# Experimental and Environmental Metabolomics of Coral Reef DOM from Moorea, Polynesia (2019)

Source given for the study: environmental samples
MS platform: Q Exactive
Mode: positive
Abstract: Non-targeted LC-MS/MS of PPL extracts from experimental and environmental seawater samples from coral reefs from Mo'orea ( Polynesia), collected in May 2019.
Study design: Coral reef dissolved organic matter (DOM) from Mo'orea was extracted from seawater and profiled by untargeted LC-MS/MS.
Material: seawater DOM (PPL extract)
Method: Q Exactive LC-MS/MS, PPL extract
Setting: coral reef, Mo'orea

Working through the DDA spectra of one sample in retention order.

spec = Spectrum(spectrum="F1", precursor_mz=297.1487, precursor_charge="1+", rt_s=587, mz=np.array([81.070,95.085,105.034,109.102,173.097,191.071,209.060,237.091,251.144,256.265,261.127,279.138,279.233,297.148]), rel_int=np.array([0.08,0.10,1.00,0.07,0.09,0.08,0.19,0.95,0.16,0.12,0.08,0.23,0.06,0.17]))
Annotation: Ion formula C19H21O3+; adduct and structure open. Confidence 1.00.
Fragment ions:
- 297.148 = C19H21O3+ precursor
- 279.138 = C19H19O2+ loss of H2O
- 261.127 = C19H17O+ loss of 2 H2O
- 251.144 = C18H19O+ loss of CH2O2
- 237.091 = C16H13O2+ loss of C3H8O
- 209.060 = C14H9O2+ loss of C5H12O
- 191.071 = C11H11O3+ loss of C8H10
- 173.097 = C12H13O+ loss of C7H8O2
- 109.102 = C8H13+ loss of C11H8O3
- 105.034 = C7H5O+ loss of C12H16O2
- 95.085 = C7H11+
- 81.070 = C6H9+

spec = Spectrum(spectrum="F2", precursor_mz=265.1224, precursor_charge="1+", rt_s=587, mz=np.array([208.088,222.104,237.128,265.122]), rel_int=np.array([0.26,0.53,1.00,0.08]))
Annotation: Ion formula C18H17O2+; adduct and structure open. Confidence 0.99.
Fragment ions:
- 265.122 = C18H17O2+ precursor
- 237.128 = C17H17O+ loss of CO
- 222.104 = C16H14O+•
- 208.088 = C15H12O+•

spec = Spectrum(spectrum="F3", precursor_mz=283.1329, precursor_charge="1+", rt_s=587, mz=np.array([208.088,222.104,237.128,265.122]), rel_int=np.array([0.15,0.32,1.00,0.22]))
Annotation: Ion C18H19O3+, likely [M+H]+ of C18H18O3; structure open. Confidence 0.76.
Fragment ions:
- 265.122 = C18H17O2+ loss of H2O
- 237.128 = C17H17O+ loss of CH2O2
- 222.104 = C16H14O+•
- 208.088 = C15H12O+•

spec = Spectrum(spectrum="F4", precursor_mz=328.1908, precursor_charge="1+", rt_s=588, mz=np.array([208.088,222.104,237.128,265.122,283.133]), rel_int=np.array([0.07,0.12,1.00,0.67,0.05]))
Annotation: Ion formula C20H26NO3+; adduct and structure open. Confidence 1.00.
Fragment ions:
- 283.133 = C18H19O3+ loss of C2H7N
- 265.122 = C18H17O2+ loss of C2H9NO
- 237.128 = C17H17O+ loss of C3H9NO2
- 222.104 = C16H14O+•

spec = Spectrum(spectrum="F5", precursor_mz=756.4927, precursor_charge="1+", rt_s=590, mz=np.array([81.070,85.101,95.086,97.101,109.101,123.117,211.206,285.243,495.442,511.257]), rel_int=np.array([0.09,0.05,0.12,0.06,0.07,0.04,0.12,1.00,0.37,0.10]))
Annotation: sulfoquinovosyldiacylglycerol; SQDG 14:0_14:0; C37H70O12S; [M+NH4]+.
Fragment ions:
- 511.257 = C23H43O10S+
- 495.442 = C31H59O4+
- 285.243 = C17H33O3+
- 211.206 = C14H27O+
- 123.117 = C9H15+
- 109.101 = C8H13+
- 97.101 = C7H13+
- 95.086 = C7H11+
- 85.101 = C6H13+
- 81.070 = C6H9+

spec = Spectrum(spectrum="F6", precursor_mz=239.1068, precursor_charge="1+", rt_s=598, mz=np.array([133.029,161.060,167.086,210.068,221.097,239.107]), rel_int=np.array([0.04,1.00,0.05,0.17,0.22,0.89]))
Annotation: Ion formula C16H15O2+; adduct and structure open. Confidence 1.00.
Fragment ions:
- 239.107 = C16H15O2+ precursor
- 221.097 = C16H13O+ loss of H2O
- 210.068 = C14H10O2+•
- 167.086 = C13H11+ loss of C3H4O2
- 161.060 = C10H9O2+ loss of C6H6
- 133.029 = C8H5O2+ loss of C8H10

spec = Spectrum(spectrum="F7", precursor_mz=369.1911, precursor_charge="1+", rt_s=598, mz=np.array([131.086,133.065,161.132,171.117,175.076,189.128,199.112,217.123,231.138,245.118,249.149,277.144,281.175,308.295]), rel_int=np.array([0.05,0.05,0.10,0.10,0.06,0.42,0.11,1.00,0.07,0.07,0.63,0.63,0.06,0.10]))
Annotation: Ion C19H29O7+, likely [M+H]+ of C19H28O7; structure open. Confidence 0.98.
Fragment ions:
- 281.175 = C16H25O4+ loss of C3H4O3
- 277.144 = C16H21O4+ loss of C3H8O3
- 249.149 = C15H21O3+ loss of C4H8O4
- 231.138 = C15H19O2+ loss of C4H10O5
- 217.123 = C14H17O2+ loss of C5H12O5
- 199.112 = C14H15O+ loss of C5H14O6
- 189.128 = C13H17O+ loss of C6H12O6
- 175.076 = C11H11O2+ loss of C8H18O5
- 171.117 = C13H15+ loss of C6H14O7
- 161.132 = C12H17+
- 133.065 = C9H9O+
- 131.086 = C10H11+

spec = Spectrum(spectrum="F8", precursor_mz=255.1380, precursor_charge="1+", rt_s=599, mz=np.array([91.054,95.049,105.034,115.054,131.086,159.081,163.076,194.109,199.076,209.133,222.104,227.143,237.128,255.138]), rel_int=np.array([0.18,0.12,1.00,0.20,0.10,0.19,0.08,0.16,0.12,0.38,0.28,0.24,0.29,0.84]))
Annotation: Ion formula C17H19O2+; adduct and structure open. Confidence 1.00.
Fragment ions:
- 255.138 = C17H19O2+ precursor
- 237.128 = C17H17O+ loss of H2O
- 227.143 = C16H19O+ loss of CO
- 222.104 = C16H14O+•
- 209.133 = C16H17+ loss of CH2O2
- 199.076 = C13H11O2+ loss of C4H8
- 194.109 = C15H14+•
- 163.076 = C10H11O2+ loss of C7H8
- 159.081 = C11H11O+ loss of C6H8O
- 131.086 = C10H11+ loss of C7H8O2
- 115.054 = C9H7+ loss of C8H12O2
- 105.034 = C7H5O+ loss of C10H14O
- 95.049 = C6H7O+ loss of C11H12O
- 91.054 = C7H7+ loss of C10H12O2

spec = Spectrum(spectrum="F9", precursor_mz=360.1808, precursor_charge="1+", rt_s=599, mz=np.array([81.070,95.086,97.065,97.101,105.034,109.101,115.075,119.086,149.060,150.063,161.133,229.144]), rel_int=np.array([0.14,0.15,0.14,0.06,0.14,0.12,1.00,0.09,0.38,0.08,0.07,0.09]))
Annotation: Tentative composition C20H26NO5+. Confidence 0.90.
Fragment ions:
- 229.144 = C12H21O4+ loss of C8H5NO
- 161.133 = C12H17+ loss of C8H9NO5
- 149.060 = C9H9O2+
- 119.086 = C9H11+
- 115.075 = C6H11O2+
- 109.101 = C8H13+
- 105.034 = C7H5O+
- 97.101 = C7H13+
- 97.065 = C6H9O+
- 95.086 = C7H11+
- 81.070 = C6H9+

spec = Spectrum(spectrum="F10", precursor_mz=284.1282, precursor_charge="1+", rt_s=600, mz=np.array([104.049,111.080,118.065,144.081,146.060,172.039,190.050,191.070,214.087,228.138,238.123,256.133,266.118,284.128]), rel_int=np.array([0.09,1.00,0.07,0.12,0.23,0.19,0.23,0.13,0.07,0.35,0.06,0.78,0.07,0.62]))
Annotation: Ion formula C17H18NO3+; adduct and structure open. Confidence 1.00.
Fragment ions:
- 284.128 = C17H18NO3+ precursor
- 266.118 = C17H16NO2+ loss of H2O
- 256.133 = C16H18NO2+ loss of CO
- 238.123 = C16H16NO+ loss of CH2O2
- 228.138 = C15H18NO+ loss of C2O2
- 214.087 = C13H12NO2+ loss of C4H6O
- 191.070 = C11H11O3+ loss of C6H7N
- 190.050 = C10H8NO3+ loss of C7H10
- 172.039 = C10H6NO2+ loss of C7H12O
- 146.060 = C9H8NO+ loss of C8H10O2
- 144.081 = C10H10N+ loss of C7H8O3
- 118.065 = C8H8N+ loss of C9H10O3
- 111.080 = C7H11O+ loss of C10H7NO2
- 104.049 = C7H6N+ loss of C10H12O3

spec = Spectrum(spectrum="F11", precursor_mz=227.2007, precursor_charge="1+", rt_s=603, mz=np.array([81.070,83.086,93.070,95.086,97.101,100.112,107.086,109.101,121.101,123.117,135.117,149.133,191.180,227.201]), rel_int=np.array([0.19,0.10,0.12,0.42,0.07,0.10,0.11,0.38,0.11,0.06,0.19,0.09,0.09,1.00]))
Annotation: Ion C14H27O2+, likely [M+H]+ of C14H26O2; structure open. Confidence 0.95.
Fragment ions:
- 227.201 = C14H27O2+ precursor
- 191.180 = C14H23+ loss of 2 H2O
- 149.133 = C11H17+ loss of C3H10O2
- 123.117 = C9H15+ loss of C5H12O2
- 121.101 = C9H13+ loss of C5H14O2
- 109.101 = C8H13+ loss of C6H14O2
- 107.086 = C8H11+ loss of C6H16O2
- 97.101 = C7H13+ loss of C7H14O2
- 95.086 = C7H11+ loss of C7H16O2
- 93.070 = C7H9+ loss of C7H18O2
- 83.086 = C6H11+ loss of C8H16O2
- 81.070 = C6H9+ loss of C8H18O2

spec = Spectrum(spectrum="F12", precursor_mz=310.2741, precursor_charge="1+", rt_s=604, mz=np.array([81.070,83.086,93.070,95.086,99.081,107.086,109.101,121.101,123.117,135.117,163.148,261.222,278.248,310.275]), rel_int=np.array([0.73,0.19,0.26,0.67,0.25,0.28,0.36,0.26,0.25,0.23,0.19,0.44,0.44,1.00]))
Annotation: Ion formula C19H36NO2+; adduct and structure open. Confidence 0.99.
Fragment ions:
- 310.275 = C19H36NO2+ precursor
- 278.248 = C18H32NO+ loss of CH4O
- 261.222 = C18H29O+ loss of CH7NO
- 163.148 = C12H19+ loss of C7H17NO2
- 135.117 = C10H15+ loss of C9H21NO2
- 123.117 = C9H15+ loss of C10H21NO2
- 121.101 = C9H13+ loss of C10H23NO2
- 109.101 = C8H13+
- 107.086 = C8H11+
- 99.081 = C6H11O+
- 95.086 = C7H11+
- 93.070 = C7H9+
- 83.086 = C6H11+
- 81.070 = C6H9+

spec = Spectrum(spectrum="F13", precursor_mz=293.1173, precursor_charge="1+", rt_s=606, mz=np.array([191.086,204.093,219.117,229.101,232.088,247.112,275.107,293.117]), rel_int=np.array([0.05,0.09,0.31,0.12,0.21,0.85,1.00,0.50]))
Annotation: Ion C19H17O3+, likely [M+H]+ of C19H16O3; structure open. Confidence 0.85.
Fragment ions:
- 293.117 = C19H17O3+ precursor
- 275.107 = C19H15O2+ loss of H2O
- 247.112 = C18H15O+ loss of CH2O2
- 232.088 = C17H12O+•
- 229.101 = C18H13+ loss of CH2O2 + H2O
- 219.117 = C17H15+ loss of C2H2O3
- 191.086 = C15H11+ loss of C4H6O3

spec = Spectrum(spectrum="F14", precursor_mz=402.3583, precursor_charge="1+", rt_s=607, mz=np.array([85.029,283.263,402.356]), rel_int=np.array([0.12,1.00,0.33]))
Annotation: Formula only (level 4): ion C23H48NO4+; adduct uncertain.
Fragment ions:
- 402.356 = C23H48NO4+ precursor
- 283.263 = C18H35O2+ loss of C5H13NO2
- 85.029 = C4H5O2+

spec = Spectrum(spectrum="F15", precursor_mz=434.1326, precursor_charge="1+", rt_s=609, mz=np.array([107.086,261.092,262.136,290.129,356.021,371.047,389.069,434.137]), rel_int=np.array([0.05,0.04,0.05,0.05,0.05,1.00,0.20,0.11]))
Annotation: No confident match or formula.

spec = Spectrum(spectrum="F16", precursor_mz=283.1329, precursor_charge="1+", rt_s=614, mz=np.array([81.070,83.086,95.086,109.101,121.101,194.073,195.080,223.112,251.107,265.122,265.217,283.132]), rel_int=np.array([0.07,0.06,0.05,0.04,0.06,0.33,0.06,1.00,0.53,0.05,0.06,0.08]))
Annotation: Ion formula C18H19O3+; adduct and structure open. Confidence 0.99.
Fragment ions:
- 283.132 = C18H19O3+ precursor
- 265.122 = C18H17O2+ loss of H2O
- 251.107 = C17H15O2+ loss of CH4O
- 223.112 = C16H15O+ loss of C2H4O2
- 195.080 = C14H11O+ loss of C4H8O2
- 194.073 = C14H10O+•
- 121.101 = C9H13+ loss of C9H6O3
- 109.101 = C8H13+ loss of C10H6O3
- 95.086 = C7H11+ loss of C11H8O3
- 83.086 = C6H11+
- 81.070 = C6H9+

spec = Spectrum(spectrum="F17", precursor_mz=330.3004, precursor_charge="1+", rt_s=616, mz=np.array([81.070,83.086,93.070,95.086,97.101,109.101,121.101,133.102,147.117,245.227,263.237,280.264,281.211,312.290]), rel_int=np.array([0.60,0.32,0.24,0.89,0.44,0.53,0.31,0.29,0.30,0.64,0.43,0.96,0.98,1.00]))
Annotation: Ion formula C19H40NO3+; adduct and structure open. Class: Fatty Acyls. Confidence 0.99.
Fragment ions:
- 312.290 = C19H38NO2+ loss of H2O
- 280.264 = C18H34NO+ loss of CH6O2
- 263.237 = C18H31O+ loss of CH9NO2
- 245.227 = C18H29+ loss of CH11NO3
- 147.117 = C11H15+ loss of C8H25NO3
- 133.102 = C10H13+ loss of C9H27NO3
- 121.101 = C9H13+
- 109.101 = C8H13+
- 97.101 = C7H13+
- 95.086 = C7H11+
- 93.070 = C7H9+
- 83.086 = C6H11+
- 81.070 = C6H9+

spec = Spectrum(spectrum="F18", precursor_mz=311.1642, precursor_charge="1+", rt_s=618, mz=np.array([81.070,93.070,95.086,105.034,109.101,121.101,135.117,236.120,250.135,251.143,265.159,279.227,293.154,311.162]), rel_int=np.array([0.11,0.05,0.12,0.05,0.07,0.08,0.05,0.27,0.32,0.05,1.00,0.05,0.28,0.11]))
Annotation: Ion formula C20H23O3+; adduct and structure open. Confidence 1.00.
Fragment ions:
- 311.162 = C20H23O3+ precursor
- 293.154 = C20H21O2+ loss of H2O
- 265.159 = C19H21O+ loss of CH2O2
- 251.143 = C18H19O+ loss of C2H4O2
- 250.135 = C18H18O+•
- 236.120 = C17H16O+•
- 135.117 = C10H15+ loss of C10H8O3
- 121.101 = C9H13+ loss of C11H10O3
- 109.101 = C8H13+
- 105.034 = C7H5O+
- 95.086 = C7H11+
- 93.070 = C7H9+
- 81.070 = C6H9+

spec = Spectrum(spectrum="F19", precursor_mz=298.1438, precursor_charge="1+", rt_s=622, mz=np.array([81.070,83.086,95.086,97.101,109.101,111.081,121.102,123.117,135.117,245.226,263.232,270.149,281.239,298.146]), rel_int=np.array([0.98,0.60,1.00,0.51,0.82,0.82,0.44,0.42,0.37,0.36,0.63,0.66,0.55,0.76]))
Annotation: Ion formula C18H20NO3+; adduct and structure open. Confidence 0.94.
Fragment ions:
- 298.146 = C18H20NO3+ precursor
- 270.149 = C17H20NO2+ loss of CO
- 135.117 = C10H15+ loss of C8H5NO3
- 123.117 = C9H15+ loss of C9H5NO3
- 121.102 = C9H13+ loss of C9H7NO3
- 111.081 = C7H11O+ loss of C11H9NO2
- 109.101 = C8H13+ loss of C10H7NO3
- 97.101 = C7H13+
- 95.086 = C7H11+
- 83.086 = C6H11+
- 81.070 = C6H9+

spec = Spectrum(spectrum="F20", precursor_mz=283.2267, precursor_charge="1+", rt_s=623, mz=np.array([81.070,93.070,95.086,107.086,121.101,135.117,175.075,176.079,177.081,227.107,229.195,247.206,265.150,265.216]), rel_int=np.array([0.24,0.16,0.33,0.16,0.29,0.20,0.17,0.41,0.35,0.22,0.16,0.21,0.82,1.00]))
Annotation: Ion formula C17H31O3+; adduct and structure open. Confidence 0.99.
Fragment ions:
- 265.216 = C17H29O2+ loss of H2O
- 247.206 = C17H27O+ loss of 2 H2O
- 229.195 = C17H25+ loss of 3 H2O
- 135.117 = C10H15+ loss of C7H16O3
- 121.101 = C9H13+ loss of C8H18O3
- 107.086 = C8H11+ loss of C9H20O3
- 95.086 = C7H11+ loss of C10H20O3
- 93.070 = C7H9+ loss of C10H22O3
- 81.070 = C6H9+

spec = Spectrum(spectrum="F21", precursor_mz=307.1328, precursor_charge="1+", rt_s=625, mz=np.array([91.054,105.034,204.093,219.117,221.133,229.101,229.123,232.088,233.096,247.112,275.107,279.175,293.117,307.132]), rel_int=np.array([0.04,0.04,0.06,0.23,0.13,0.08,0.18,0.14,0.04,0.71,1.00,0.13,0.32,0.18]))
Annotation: Tentative composition C20H19O3+. Confidence 0.85.
Fragment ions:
- 307.132 = C20H19O3+ precursor
- 293.117 = C19H17O3+ loss of CH2
- 275.107 = C19H15O2+ loss of CH4O
- 247.112 = C18H15O+ loss of C2H4O2
- 233.096 = C17H13O+ loss of C3H6O2
- 232.088 = C17H12O+•
- 229.101 = C18H13+ loss of C2H6O3
- 221.133 = C17H17+ loss of C3H2O3
- 219.117 = C17H15+ loss of C3H4O3
- 105.034 = C7H5O+
- 91.054 = C7H7+

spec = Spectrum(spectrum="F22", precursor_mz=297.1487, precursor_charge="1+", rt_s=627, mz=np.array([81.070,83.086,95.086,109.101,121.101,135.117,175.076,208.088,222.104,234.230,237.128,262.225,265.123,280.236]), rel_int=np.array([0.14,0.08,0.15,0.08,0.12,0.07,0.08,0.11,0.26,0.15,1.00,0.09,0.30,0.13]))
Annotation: Ion formula C19H21O3+; adduct and structure open. Confidence 0.99.
Fragment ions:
- 265.123 = C18H17O2+ loss of CH4O
- 237.128 = C17H17O+ loss of C2H4O2
- 222.104 = C16H14O+•
- 208.088 = C15H12O+•
- 175.076 = C11H11O2+ loss of C8H10O
- 135.117 = C10H15+ loss of C9H6O3
- 121.101 = C9H13+ loss of C10H8O3
- 109.101 = C8H13+ loss of C11H8O3
- 95.086 = C7H11+
- 83.086 = C6H11+
- 81.070 = C6H9+

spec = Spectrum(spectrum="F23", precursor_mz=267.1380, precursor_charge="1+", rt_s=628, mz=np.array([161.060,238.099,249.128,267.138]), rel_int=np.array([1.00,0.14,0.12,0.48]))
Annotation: Ion formula C18H19O2+; adduct and structure open. Confidence 0.99.
Fragment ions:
- 267.138 = C18H19O2+ precursor
- 249.128 = C18H17O+ loss of H2O
- 238.099 = C16H14O2+•
- 161.060 = C10H9O2+ loss of C8H10

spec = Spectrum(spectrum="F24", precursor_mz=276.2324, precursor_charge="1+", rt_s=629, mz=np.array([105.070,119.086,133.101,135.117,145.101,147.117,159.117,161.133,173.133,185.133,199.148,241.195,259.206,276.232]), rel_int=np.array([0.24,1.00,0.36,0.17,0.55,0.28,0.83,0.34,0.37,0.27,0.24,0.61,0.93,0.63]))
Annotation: Ion formula C18H30NO+; adduct and structure open. Confidence 0.99.
Fragment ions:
- 276.232 = C18H30NO+ precursor
- 259.206 = C18H27O+ loss of NH3
- 241.195 = C18H25+ loss of H2O + NH3
- 199.148 = C15H19+ loss of C3H11NO
- 173.133 = C13H17+ loss of C5H13NO
- 161.133 = C12H17+ loss of C6H13NO
- 159.117 = C12H15+ loss of C6H15NO
- 147.117 = C11H15+ loss of C7H15NO
- 145.101 = C11H13+ loss of C7H17NO
- 135.117 = C10H15+ loss of C8H15NO
- 133.101 = C10H13+ loss of C8H17NO
- 119.086 = C9H11+ loss of C9H19NO
- 105.070 = C8H9+ loss of C10H21NO

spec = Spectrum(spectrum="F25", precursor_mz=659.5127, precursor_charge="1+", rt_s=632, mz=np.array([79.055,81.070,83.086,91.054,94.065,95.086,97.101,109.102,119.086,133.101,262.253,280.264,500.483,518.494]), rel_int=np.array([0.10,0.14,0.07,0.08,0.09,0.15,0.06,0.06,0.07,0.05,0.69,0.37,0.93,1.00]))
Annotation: Ion C36H72N2O6P+, likely [M+H]+ of C36H71N2O6P; structure open. Confidence 1.00.
Fragment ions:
- 518.494 = C34H64NO2+ loss of C2H8NO4P
- 500.483 = C34H62NO+ loss of C2H10NO5P
- 280.264 = C18H34NO+
- 262.253 = C18H32N+
- 133.101 = C10H13+
- 119.086 = C9H11+
- 109.102 = C8H13+
- 97.101 = C7H13+
- 95.086 = C7H11+
- 94.065 = C6H8N+
- 91.054 = C7H7+
- 83.086 = C6H11+
- 81.070 = C6H9+
- 79.055 = C6H7+

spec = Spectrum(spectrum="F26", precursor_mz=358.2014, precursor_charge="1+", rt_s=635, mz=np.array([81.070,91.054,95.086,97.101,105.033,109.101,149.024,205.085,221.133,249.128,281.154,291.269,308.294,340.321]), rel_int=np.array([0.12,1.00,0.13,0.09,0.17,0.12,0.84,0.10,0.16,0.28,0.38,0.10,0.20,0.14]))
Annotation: Ion C21H28NO4+, likely [M+NH4]+ of C21H24O4; structure open. Confidence 0.98.
Fragment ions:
- 281.154 = C19H21O2+ loss of C2H7NO2
- 249.128 = C18H17O+ loss of C3H11NO3
- 221.133 = C17H17+ loss of C4H11NO4
- 205.085 = C12H13O3+ loss of C9H15NO
- 149.024 = C8H5O3+
- 109.101 = C8H13+
- 105.033 = C7H5O+
- 97.101 = C7H13+
- 95.086 = C7H11+
- 91.054 = C7H7+
- 81.070 = C6H9+

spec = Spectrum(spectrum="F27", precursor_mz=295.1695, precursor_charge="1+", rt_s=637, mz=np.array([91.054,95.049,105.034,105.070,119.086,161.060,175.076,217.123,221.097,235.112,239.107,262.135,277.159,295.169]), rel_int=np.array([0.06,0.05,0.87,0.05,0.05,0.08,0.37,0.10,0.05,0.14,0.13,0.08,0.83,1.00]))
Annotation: Ion C20H23O2+, likely [M+H]+ of C20H22O2; structure open. Confidence 0.98.
Fragment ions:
- 295.169 = C20H23O2+ precursor
- 277.159 = C20H21O+ loss of H2O
- 239.107 = C16H15O2+ loss of C4H8
- 235.112 = C17H15O+ loss of C3H8O
- 221.097 = C16H13O+ loss of C4H10O
- 217.123 = C14H17O2+ loss of C6H6
- 175.076 = C11H11O2+ loss of C9H12
- 161.060 = C10H9O2+ loss of C10H14
- 119.086 = C9H11+ loss of C11H12O2
- 105.070 = C8H9+ loss of C12H14O2
- 105.034 = C7H5O+ loss of C13H18O
- 95.049 = C6H7O+
- 91.054 = C7H7+

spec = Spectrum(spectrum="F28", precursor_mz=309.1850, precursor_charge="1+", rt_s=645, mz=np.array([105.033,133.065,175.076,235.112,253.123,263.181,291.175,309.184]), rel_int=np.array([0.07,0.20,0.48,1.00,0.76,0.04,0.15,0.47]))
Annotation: Ion C21H25O2+, likely [M+H]+ of C21H24O2; structure open. Confidence 0.85.
Fragment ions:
- 309.184 = C21H25O2+ precursor
- 291.175 = C21H23O+ loss of H2O
- 253.123 = C17H17O2+ loss of C4H8
- 235.112 = C17H15O+ loss of C4H10O
- 175.076 = C11H11O2+ loss of C10H14
- 133.065 = C9H9O+ loss of C12H16O
- 105.033 = C7H5O+

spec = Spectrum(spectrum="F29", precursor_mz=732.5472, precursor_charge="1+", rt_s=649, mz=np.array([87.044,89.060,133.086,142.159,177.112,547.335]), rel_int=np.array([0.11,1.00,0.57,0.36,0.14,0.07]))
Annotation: Ion formula C36H78NO13+; adduct and structure open. Confidence 0.98.
Fragment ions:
- 177.112 = C8H17O4+
- 133.086 = C6H13O3+
- 89.060 = C4H9O2+
- 87.044 = C4H7O2+

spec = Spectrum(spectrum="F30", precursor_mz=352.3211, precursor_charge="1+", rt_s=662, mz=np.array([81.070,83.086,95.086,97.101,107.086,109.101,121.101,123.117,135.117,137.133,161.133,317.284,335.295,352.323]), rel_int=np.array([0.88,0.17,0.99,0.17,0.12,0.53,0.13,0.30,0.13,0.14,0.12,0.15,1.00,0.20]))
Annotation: Ion formula C22H42NO2+; adduct and structure open. Confidence 1.00.
Fragment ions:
- 352.323 = C22H42NO2+ precursor
- 335.295 = C22H39O2+ loss of NH3
- 317.284 = C22H37O+ loss of H2O + NH3
- 161.133 = C12H17+ loss of C10H25NO2
- 137.133 = C10H17+
- 135.117 = C10H15+
- 123.117 = C9H15+
- 121.101 = C9H13+
- 109.101 = C8H13+
- 107.086 = C8H11+
- 97.101 = C7H13+
- 95.086 = C7H11+
- 83.086 = C6H11+
- 81.070 = C6H9+
